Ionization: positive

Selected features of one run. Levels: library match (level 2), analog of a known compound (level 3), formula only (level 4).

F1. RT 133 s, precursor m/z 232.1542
{69.0702, 5} C5H9+
{72.0811, 12}
{86.0966, 14}
{95.0491, 7} C6H7O+
{95.0855, 7} C7H11+
{97.0648, 6} C6H9O+
{97.1012, 8} C7H13+
{99.0442, 8} C5H7O2+
{111.0805, 64} C7H11O+
{119.0856, 7} C9H11+
{123.0806, 6} C8H11O+
{133.1015, 12} C10H13+ loss of CH9NO4
{137.0964, 10} C9H13O+ loss of C2H9NO3
{139.0756, 100} C8H11O2+ loss of C3H11NO2
{151.1120, 7} C10H15O+ loss of CH7NO3
{152.0707, 6} C8H10NO2+ loss of C3H12O2
{154.1229, 5} C9H16NO+ loss of C2H6O3
{155.1069, 6} C9H15O2+ loss of C2H7NO2
{157.0862, 32} C8H13O3+ loss of C3H9NO
{169.0864, 6} C9H13O3+ loss of C2H9NO
{172.1333, 15} C9H18NO2+ loss of C2H4O2
{179.1071, 16} C11H15O2+ loss of 2 H2O + NH3
{184.1339, 6} C10H18NO2+ loss of CH4O2
{197.1180, 10} C11H17O3+ loss of H2O + NH3
{208.9548, 5}
{216.1598, 9}
{217.1077, 6}
{232.1545, 11} C11H22NO4+ precursor
The ion is C11H22NO4+.

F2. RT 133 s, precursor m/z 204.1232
{79.0544, 7} C6H7+
{81.0700, 16} C6H9+
{95.0855, 19} C7H11+
{105.0699, 9} C8H9+ loss of CH9NO4
{109.0649, 7} C7H9O+ loss of C2H9NO3
{123.0806, 100} C8H11O+ loss of CH7NO3
{124.0839, 8}
{141.0912, 24} C8H13O2+ loss of CH5NO2
{143.1068, 9} C8H15O2+ loss of CH3NO2
{151.0754, 90} C9H11O2+ loss of 2 H2O + NH3
{152.0789, 7}
{169.0859, 59} C9H13O3+ loss of H2O + NH3
{170.0892, 7}
{171.1016, 9}
{187.0967, 64} C9H15O4+ loss of NH3
{188.1002, 7}
The ion is C9H18NO4+.

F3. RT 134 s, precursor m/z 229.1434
{70.0654, 9}
{71.0494, 10} C4H7O+
{86.0964, 5}
{93.0698, 10} C7H9+
{95.0491, 59} C6H7O+
{95.0854, 6} C7H11+
{99.0440, 100} C5H7O2+
{99.0805, 6} C6H11O+
{100.0474, 6}
{105.0699, 5} C8H9+
{107.0856, 7} C8H11+
{109.0649, 26} C7H9O+
{111.0804, 5} C7H11O+
{116.0708, 5}
{133.1013, 13} C10H13+ loss of C2H8O4
{135.0806, 42} C9H11O+ loss of C3H10O3
{151.1117, 13} C10H15O+ loss of C2H6O3
{153.0910, 24} C9H13O2+ loss of C3H8O2
{169.1222, 25} C10H17O2+ loss of C2H4O2
{175.1115, 12} C12H15O+ loss of 3 H2O
{193.1227, 9} C12H17O2+ loss of 2 H2O
{195.1022, 5} C11H15O3+ loss of CH6O
{211.1331, 5} C12H19O3+ loss of H2O
Ion C12H21O4+, likely [M+H]+ of C12H20O4; structure open.

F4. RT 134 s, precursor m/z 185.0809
{79.0544, 6} C6H7+
{81.0700, 12} C6H9+
{84.9597, 12}
{95.0854, 20} C7H11+ loss of C2H2O4
{105.0699, 9} C8H9+ loss of CH4O4
{109.0649, 7} C7H9O+ loss of C2H4O3
{110.0362, 5}
{114.9564, 5}
{117.9798, 5}
{123.0805, 74} C8H11O+ loss of CH2O3
{125.0599, 38} C7H9O2+ loss of C2H4O2
{141.0912, 8} C8H13O2+ loss of CO2
{151.0754, 33}
{153.0546, 100} C8H9O3+ loss of CH4O
{154.0576, 6}
{154.0625, 24} C8H10O3+•
{163.9403, 5}
{169.0859, 17}
{170.0573, 7}
{185.0810, 38} C9H13O4+ precursor
The ion is C9H13O4+.

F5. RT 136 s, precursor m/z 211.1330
{71.0494, 12} C4H7O+
{93.0699, 7} C7H9+
{95.0491, 71} C6H7O+
{95.0855, 5} C7H11+
{96.0525, 5}
{99.0440, 100} C5H7O2+
{100.0474, 5}
{109.0649, 23} C7H9O+
{133.1013, 8} C10H13+ loss of C2H6O3
{135.0806, 16} C9H11O+ loss of C3H8O2
{149.0598, 6} C9H9O2+ loss of C3H10O
{151.1118, 11} C10H15O+ loss of C2H4O2
{153.0910, 28} C9H13O2+ loss of C3H6O
{169.1223, 27} C10H17O2+ loss of C2H2O
{211.1331, 6} C12H19O3+ precursor
The ion is C12H19O3+.

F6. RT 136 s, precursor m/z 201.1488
{67.0545, 15} C5H7+
{69.0701, 12} C5H9+
{71.0493, 59} C4H7O+
{73.0650, 69} C4H9O+
{81.0699, 26} C6H9+
{85.0648, 18} C5H9O+
{86.0965, 16}
{93.0698, 46} C7H9+
{95.0855, 66} C7H11+
{97.0648, 100} C6H9O+
{99.0442, 10} C5H7O2+
{99.0804, 85} C6H11O+
{100.0838, 9}
{105.0701, 14} C8H9+ loss of C3H12O3
{107.0854, 19} C8H11+ loss of C3H10O3
{111.0805, 17} C7H11O+ loss of C4H10O2
{115.9794, 13}
{121.1012, 14} C9H13+ loss of C2H8O3
{128.1434, 15}
{131.9745, 44}
{137.0966, 10} C9H13O+ loss of C2H8O2
{137.1326, 27} C10H17+ loss of CH2O2 + H2O
{147.1170, 11} C11H15+ loss of 3 H2O
{149.9849, 14}
{153.1276, 15} C10H17O+ loss of CH4O2
{159.9692, 16}
{165.1273, 22} C11H17O+ loss of 2 H2O
{183.1383, 47} C11H19O2+ loss of H2O
Formula only (level 4): ion C11H21O3+; adduct uncertain.

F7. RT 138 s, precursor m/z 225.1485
{81.0700, 14} C6H9+
{85.0285, 84} C4H5O2+
{90.9766, 11}
{93.0699, 11} C7H9+
{95.0857, 8} C7H11+
{99.0440, 16} C5H7O2+
{105.0699, 9} C8H9+
{107.0855, 9} C8H11+
{109.0650, 9} C7H9O+
{109.1013, 17} C8H13+
{111.0805, 10} C7H11O+
{119.0855, 10} C9H11+
{121.0652, 7} C8H9O+
{121.1013, 18} C9H13+
{123.0805, 29} C8H11O+
{123.1169, 100} C9H15+
{124.1203, 10}
{125.0598, 10} C7H9O2+
{125.0965, 7} C8H13O+
{133.1013, 9} C10H13+ loss of C3H8O3
{147.0808, 8} C10H11O+ loss of C3H10O2
{147.1170, 10} C11H15+ loss of C2H6O3
{149.0962, 26} C10H13O+ loss of C3H8O2
{151.1118, 11} C10H15O+ loss of C3H6O2
{167.1069, 7} C10H15O2+ loss of C3H6O
{189.1275, 10} C13H17O+ loss of 2 H2O
{207.1385, 23} C13H19O2+ loss of H2O
{209.1534, 10}
The ion is C13H21O3+.

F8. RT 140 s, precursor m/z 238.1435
{84.0808, 6} C5H10N+
{89.0596, 8}
{99.0440, 5} C5H7O2+
{105.0335, 5} C7H5O+
{134.0966, 6} C9H12N+
{135.0442, 13} C8H7O2+
{148.1123, 9} C10H14N+ loss of C3H6O3
{163.0752, 5} C10H11O2+ loss of C3H9NO
{175.1230, 17}
{179.0703, 100} C10H11O3+ loss of C3H9N
{180.0735, 10}
{211.1442, 10}
{238.1436, 17} C13H20NO3+ precursor
The ion is C13H20NO3+.

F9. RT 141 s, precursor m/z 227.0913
{55.0183, 5} C3H3O+
{73.0286, 43} C3H5O2+
{95.0491, 10} C6H7O+
{95.0853, 4} C7H11+
{99.0440, 8} C5H7O2+
{109.0650, 4} C7H9O+
{123.0442, 12} C7H7O2+
{123.0805, 7} C8H11O+
{140.0470, 49} C7H8O3+•
{151.1116, 6}
{155.0703, 92} C8H11O3+ loss of C3H4O2
{156.0735, 8}
{181.0496, 100} C9H9O4+ loss of C2H6O
{182.0531, 11}
{208.1527, 7}
{209.0808, 23} C11H13O4+ loss of H2O
{227.0916, 19} C11H15O5+ precursor
Ion C11H15O5+, likely [M+H]+ of C11H14O5; structure open.
Structure candidates for C11H14O5 [M+H]+, most likely first: COc1cc(C(=O)CCO)cc(OC)c1O, p=0.44; COc1cc(C(=O)CCO)cc(CO)c1O, p=0.03; other, p=0.53

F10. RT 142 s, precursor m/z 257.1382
{57.0339, 8} C3H5O+
{105.0699, 18} C8H9+
{133.0650, 66} C9H9O+
{134.0683, 6}
{137.0600, 100} C8H9O2+
{138.0633, 9}
{163.0753, 5} C10H11O2+ loss of C3H10O3
{165.0911, 32} C10H13O2+ loss of C3H8O3
Ion C13H21O5+, likely [M+H]+ of C13H20O5; structure open.
Structure candidates for C13H20O5 [M+H]+, most likely first: 2-[4-(3-Hydroxypropyl)-2-methoxyphenoxy]-1,3-propanediol, COc1cc(CCCO)ccc1OC(CO)CO, p=0.18; other, p=0.82

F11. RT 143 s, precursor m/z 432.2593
{70.0654, 12}
{72.0810, 7}
{84.0809, 9}
{85.0649, 5} C5H9O+
{86.0964, 30}
{89.0597, 6} C4H9O2+
{95.0855, 12} C7H11+
{102.0551, 5}
{110.0712, 8}
{113.0598, 8} C6H9O2+
{119.0858, 7} C9H11+
{120.0808, 5}
{123.0805, 9} C8H11O+
{135.1170, 9} C10H15+
{136.0758, 6}
{141.1024, 6}
{149.0962, 27} C10H13O+
{151.1479, 4} C11H19+
{161.1324, 13} C12H17+
{163.1117, 7} C11H15O+
{165.1273, 7} C11H17O+
{173.1284, 4}
{179.1435, 5} C12H19O+
{189.1277, 17} C13H17O+
{207.1381, 100} C13H19O2+
{208.1416, 12}
{416.0865, 5}
The ion is C21H38NO8+.

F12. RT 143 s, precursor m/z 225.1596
{73.0286, 12} C3H5O2+
{85.0648, 4} C5H9O+
{93.0699, 4} C7H9+
{95.0491, 5} C6H7O+
{95.0855, 12} C7H11+
{99.0440, 10} C5H7O2+
{107.0855, 6} C8H11+
{109.0649, 4} C7H9O+
{119.0857, 8} C9H11+
{121.1012, 8} C9H13+
{123.0441, 4} C7H7O2+
{123.0805, 16} C8H11O+
{125.0962, 5} C8H13O+
{140.0470, 14}
{143.1069, 4} C8H15O2+ loss of C4H6N2
{149.0962, 13} C10H13O+ loss of C2H8N2O
{155.0703, 31}
{161.1324, 7}
{165.1274, 4} C11H17O+ loss of CH4N2O
{167.1067, 5} C10H15O2+ loss of C2H6N2
{179.1542, 4} C11H19N2+ loss of CH2O2
{181.0496, 29}
{189.1276, 4}
{207.1383, 11}
{207.1493, 52} C12H19N2O+ loss of H2O
{208.1526, 7}
{209.0810, 9}
{225.1596, 100} C12H21N2O2+ precursor
Ion C12H21N2O2+, likely [M+H]+ of C12H20N2O2; structure open.

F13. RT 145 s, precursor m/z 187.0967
{79.0544, 13} C6H7+
{81.0700, 27} C6H9+
{95.0855, 39} C7H11+ loss of C2H4O4
{105.0699, 12} C8H9+ loss of CH6O4
{123.0805, 100} C8H11O+ loss of CH2O2 + H2O
{124.0840, 11}
{141.0912, 18} C8H13O2+ loss of CH2O2
{151.0754, 20} C9H11O2+ loss of 2 H2O
{153.0911, 6}
{169.0860, 7} C9H13O3+ loss of H2O
{187.0967, 8} C9H15O4+ precursor
The ion is C9H15O4+.

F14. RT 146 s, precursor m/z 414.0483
{57.0339, 11} C3H5O+
{70.0653, 13}
{72.0810, 10}
{81.0337, 5} C5H5O+
{84.0808, 7}
{85.0285, 100} C4H5O2+
{86.0965, 25}
{91.8890, 6}
{109.0285, 4} C6H5O2+
{116.0708, 6}
{120.0808, 7}
{121.0053, 15} C4H6ClO2+
{127.0391, 8} C6H7O3+
{129.1024, 5}
{144.0808, 5}
{145.0053, 9} C6H6ClO2+
{162.0315, 9} C6H9ClNO2+
{163.0155, 19} C6H8ClO3+
{180.9821, 25} C6H7Cl2O2+
{181.0265, 7} C6H10ClO4+
{182.9791, 7}
{198.0533, 7} C6H13ClNO4+
{198.9928, 95} C6H9Cl2O3+
{200.9896, 24}
{207.1132, 17}
{216.0189, 12} C6H12Cl2NO3+
{216.0631, 9} C6H15ClNO5+
{234.0297, 6} C6H14Cl2NO4+
The ion is C12H23Cl3NO8+.

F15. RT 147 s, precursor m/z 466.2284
{51.9095, 7}
{70.0654, 7}
{72.0811, 10}
{84.0444, 4}
{84.0808, 8}
{86.0965, 11}
{107.0492, 11} C7H7O+
{135.0808, 8} C9H11O+
{136.0759, 11}
{155.1178, 4}
{163.0753, 53} C10H11O2+
{167.0703, 78} C9H11O3+
{193.0859, 5} C11H13O3+
{195.1019, 44} C11H15O3+
{196.1055, 7}
{211.0973, 5} C11H15O4+
{213.1123, 100} C11H17O4+
{214.1157, 14}
{287.1487, 47} C14H23O6+
{288.1520, 6}
{302.7493, 4}
{366.0425, 4}
{449.1773, 4}
Ion C20H36NO11+, likely [M+NH4]+ of C20H32O11; structure open.
Structure candidates for C20H32O11 [M+NH4]+, most likely first: COc1cc(CCCO)cc(OC)c1OC(CO)COC1OC(CO)C(O)C(O)C1O (in silico), p=0.14; COc1cc(OC(CO)COC2OC(CO)C(O)C(O)C2O)c(OC)cc1CCCO, p=0.06; other, p=0.80

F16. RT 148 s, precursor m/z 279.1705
{69.0702, 5} C5H9+
{86.0965, 100} C5H12N+
{87.0998, 6}
{120.0809, 8} C8H10N+
{124.0871, 5}
{156.0115, 4}
{166.0864, 5} C9H12NO2+
{204.0439, 11}
C15H22N2O3, seen as [M+H]+. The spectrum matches H-Leu-Phe-OH, CC(C)CC(N)C(=O)NC(Cc1ccccc1)C(=O)O (MSI level 2). No standard was run, so an isomer is possible.

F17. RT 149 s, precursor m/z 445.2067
{85.0285, 5} C4H5O2+
{95.0491, 6} C6H7O+
{105.0700, 5} C8H9+
{111.0441, 19} C6H7O2+
{119.0857, 6} C9H11+
{145.1013, 6} C11H13+
{147.0806, 7} C10H11O+
{155.1067, 6}
{159.0805, 6} C11H11O+
{159.1168, 8} C12H15+
{175.0755, 12} C11H11O2+
{187.1121, 8} C13H15O+
{189.0912, 5} C12H13O2+
{193.0863, 26} C11H13O3+
{199.1121, 9} C14H15O+
{201.1278, 4} C14H17O+
{211.1119, 7} C15H15O+
{217.1223, 9} C14H17O2+
{229.1222, 6} C15H17O2+
{247.1328, 23} C15H19O3+
{265.1433, 100} C15H21O4+
{266.1467, 18}
Level 2: C21H32O10 | [M+H]+ | CC(C=CC1(O)C2(C)COC1(C)CC(OC1OC(CO)C(O)C(O)C1O)C2)=CC(=O)O A positional isomer or stereoisomer could give the same spectrum.

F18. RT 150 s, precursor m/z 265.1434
{93.0699, 10} C7H9+
{95.0491, 16} C6H7O+
{105.0700, 14} C8H9+
{111.0441, 45} C6H7O2+
{119.0857, 18} C9H11+
{121.0649, 8} C8H9O+
{121.1013, 7} C9H13+
{131.0858, 13} C10H11+
{133.0649, 13} C9H9O+
{145.1014, 16} C11H13+
{147.0806, 25} C10H11O+
{149.0960, 6} C10H13O+
{155.1066, 8} C9H15O2+
{159.0805, 16} C11H11O+
{159.1168, 20} C12H15+
{161.0960, 10} C11H13O+
{173.0963, 6} C12H13O+ loss of C3H8O3
{173.1327, 7} C13H17+ loss of C2H4O4
{175.0755, 38} C11H11O2+ loss of C4H10O2
{187.1120, 16} C13H15O+ loss of C2H6O3
{189.0913, 12} C12H13O2+ loss of C3H8O2
{193.0863, 52} C11H13O3+ loss of C4H8O
{194.0897, 8}
{199.1122, 10} C14H15O+ loss of CH6O3
{211.1120, 10} C15H15O+ loss of 3 H2O
{229.1223, 10} C15H17O2+ loss of 2 H2O
{247.1328, 12} C15H19O3+ loss of H2O
{265.1430, 100} C15H21O4+ precursor
The ion is C15H21O4+.

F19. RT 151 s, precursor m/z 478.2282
{57.0339, 5} C3H5O+
{69.0338, 39} C4H5O+
{85.0285, 31} C4H5O2+
{87.0441, 43} C4H7O2+
{97.0284, 68} C5H5O2+
{107.0492, 69} C7H7O+
{108.0525, 7}
{115.0391, 100} C5H7O3+
{116.0424, 6}
{127.0391, 10} C6H7O3+
{131.0495, 7} C9H7O+
{133.0498, 58} C5H9O4+
{145.0496, 10} C6H9O4+
{149.0598, 36} C9H9O2+
{149.0962, 38} C10H13O+
{150.0762, 16} C5H12NO4+
{150.0996, 4}
{173.0600, 10} C11H9O2+
{173.0963, 15} C12H13O+
{185.0963, 8} C13H13O+
{191.1069, 13} C12H15O2+
{197.0968, 5} C14H13O+
{203.0706, 13} C12H11O3+
{215.1066, 9} C14H15O2+
{227.1063, 5} C15H15O2+
{233.1171, 4} C14H17O3+
{245.1172, 12} C15H17O3+
{275.1279, 5}
Level 2: C21H32O11 | [M+NH4]+ | CC(CCc1ccc(O)cc1)OC1OC(COC2OCC(O)(CO)C2O)C(O)C(O)C1O A positional isomer or stereoisomer could give the same spectrum.

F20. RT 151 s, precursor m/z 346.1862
{70.0654, 5}
{85.0284, 15} C4H5O2+
{86.0964, 16}
{97.0284, 5} C5H5O2+
{107.0492, 100} C7H7O+
{108.0525, 8}
{127.0389, 7} C6H7O3+
{137.0601, 5} C8H9O2+
{145.0497, 7} C6H9O4+
{149.0598, 4} C9H9O2+
{149.0962, 39} C10H13O+
{150.0995, 5}
{173.0600, 6} C11H9O2+
{187.1443, 24}
{209.1173, 4} C12H17O3+
{215.1067, 5} C14H15O2+
{215.1391, 6}
{265.1435, 6} C15H21O4+ loss of CH7NO3
{283.1541, 4} C15H23O5+ loss of CH5NO2
The ion is C16H28NO7+.

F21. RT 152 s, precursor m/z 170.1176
{55.0547, 29} C4H7+
{67.0545, 17} C5H7+
{69.0701, 11} C5H9+
{71.0494, 8} C4H7O+ loss of C5H9NO
{72.0446, 9} C3H6NO+ loss of C6H10O
{79.0543, 18} C6H7+ loss of C3H9NO2
{81.0700, 18} C6H9+ loss of C3H7NO2
{83.0856, 33} C6H11+ loss of C3H5NO2
{86.0965, 9} C5H12N+ loss of C4H4O2
{88.9526, 11}
{89.0710, 12}
{93.0698, 23} C7H9+ loss of C2H7NO2
{97.1012, 35} C7H13+ loss of C2H3NO2
{99.0439, 10} C5H7O2+ loss of C4H9N
{100.1120, 100} C6H14N+ loss of C3H2O2
{107.0855, 41} C8H11+ loss of CH5NO2
{109.0649, 15} C7H9O+ loss of C2H7NO
{109.1013, 22} C8H13+ loss of CH3NO2
{111.0441, 8} C6H7O2+ loss of C3H9N
{111.0805, 28} C7H11O+ loss of C2H5NO
{124.1123, 14} C8H14N+ loss of CH2O2
{125.0963, 48} C8H13O+ loss of CH3NO
{130.9667, 15}
{135.0806, 16} C9H11O+ loss of H2O + NH3
{142.1467, 12}
{148.9770, 18}
{153.0910, 17} C9H13O2+ loss of NH3
{170.1177, 20} C9H16NO2+ precursor
The ion is C9H16NO2+.

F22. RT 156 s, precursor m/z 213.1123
{79.0543, 10} C6H7+
{83.0856, 24} C6H11+
{88.0757, 19}
{93.0699, 20} C7H9+
{95.0855, 11} C7H11+
{99.0440, 9} C5H7O2+
{107.0492, 47} C7H7O+
{107.0855, 12} C8H11+
{109.0649, 12} C7H9O+
{111.0806, 14} C7H11O+
{119.0856, 9} C9H11+ loss of C2H6O4
{121.1014, 8} C9H13+ loss of C2H4O4
{135.0806, 24} C9H11O+ loss of C2H6O3
{135.1171, 14} C10H15+ loss of CH2O4
{137.0963, 17} C9H13O+ loss of C2H4O3
{153.0911, 10} C9H13O2+ loss of C2H4O2
{155.1068, 12} C9H15O2+ loss of C2H2O2
{157.0858, 11} C8H13O3+ loss of C3H4O
{159.1168, 10}
{163.0753, 37} C10H11O2+ loss of CH6O2
{167.0703, 100} C9H11O3+ loss of C2H6O
{168.0737, 10}
{168.1019, 9}
{175.0967, 12} C8H15O4+ loss of C3H2
{177.1277, 10}
{195.1021, 25} C11H15O3+ loss of H2O
{209.0604, 10}
{213.1124, 49} C11H17O4+ precursor
The ion is C11H17O4+.
